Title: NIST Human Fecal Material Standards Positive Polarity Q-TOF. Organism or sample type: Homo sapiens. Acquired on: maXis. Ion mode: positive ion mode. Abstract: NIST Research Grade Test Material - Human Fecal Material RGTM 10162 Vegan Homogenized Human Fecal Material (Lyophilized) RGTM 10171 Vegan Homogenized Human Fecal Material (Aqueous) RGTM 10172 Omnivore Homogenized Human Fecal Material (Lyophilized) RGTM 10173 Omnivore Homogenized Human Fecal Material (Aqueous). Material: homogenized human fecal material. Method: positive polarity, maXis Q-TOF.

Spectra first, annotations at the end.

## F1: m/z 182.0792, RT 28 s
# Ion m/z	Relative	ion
180.101	0.07
166.094	0.04
148.038	0.15
147.043	0.05	C9H7O2+
137.077	0.06
136.074	0.61	C8H10NO+
136.038	0.07
134.093	0.06
124.045	0.05
123.042	0.47	C7H7O2+
119.047	0.64	C8H7O+
118.063	0.08	C8H8N+
108.042	0.07
107.046	0.19
105.042	0.05
103.052	0.09	C8H7+
96.051	0.04
95.047	0.44	C6H7O+
94.062	0.05
92.054	0.06
91.053	1.00	C7H7+
80.049	0.04
## F2: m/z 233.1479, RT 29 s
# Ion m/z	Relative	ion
187.142	0.09	C9H19N2O2+
185.125	0.19	C9H17N2O2+
158.058	0.07
145.071	0.06
139.120	0.44	C8H15N2+
135.089	0.17	C8H11N2+
132.100	0.22	C6H14NO2+
130.083	0.11
129.099	0.13
120.078	0.21
119.013	0.06
116.069	0.10	C5H10NO2+
116.050	0.06
114.052	0.06
110.022	0.08	C5H4NO2+
100.073	0.18	C5H10NO+
86.095	1.00	C5H12N+
85.076	0.11	C4H9N2+
84.078	0.23	C5H10N+
84.041	0.08
74.059	0.47	C3H8NO+
69.069	0.07	C5H9+
## F3: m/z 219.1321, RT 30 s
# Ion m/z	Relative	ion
217.098	0.12
202.107	0.10
171.088	0.11
160.097	0.24
158.057	0.11
148.059	0.31	C5H10NO4+
147.090	0.11	C9H11N2+
142.084	0.11	C7H12NO2+
132.100	0.27	C6H14NO2+
130.082	0.10
124.074	0.24	C7H10NO+
120.080	0.16	C8H10N+
119.056	0.12
110.070	0.11
98.021	0.12	C4H4NO2+
95.049	0.12	C6H7O+
86.095	1.00	C5H12N+
84.080	0.23	C5H10N+
74.059	0.17	C3H8NO+
72.080	0.69	C4H10N+
70.064	0.11	C4H8N+
60.045	0.12	C2H6NO+

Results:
F1 (182.0792): Level 3: C9H11NO3 | [M+H]+ | Tyrosine or isomer | C(c1ccc(O)cc1)C(N)C(=O)O
F2 (233.1479): Likely formula C10H20N2O4 ([M+H]+, ion C10H21N2O4+).
F3 (219.1321): Likely formula C9H18N2O4 ([M+H]+, ion C9H19N2O4+).
Chance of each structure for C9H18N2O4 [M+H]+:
- Serylleucine, CC(C)CC(NC(=O)C(N)CO)C(=O)O 6%
- Ser-Ile, CCC(C)C(NC(=O)C(N)CO)C(=O)O 5%
- Leu-Ser, CC(C)CC(N)C(=O)NC(CO)C(=O)O 3%
- other 86%
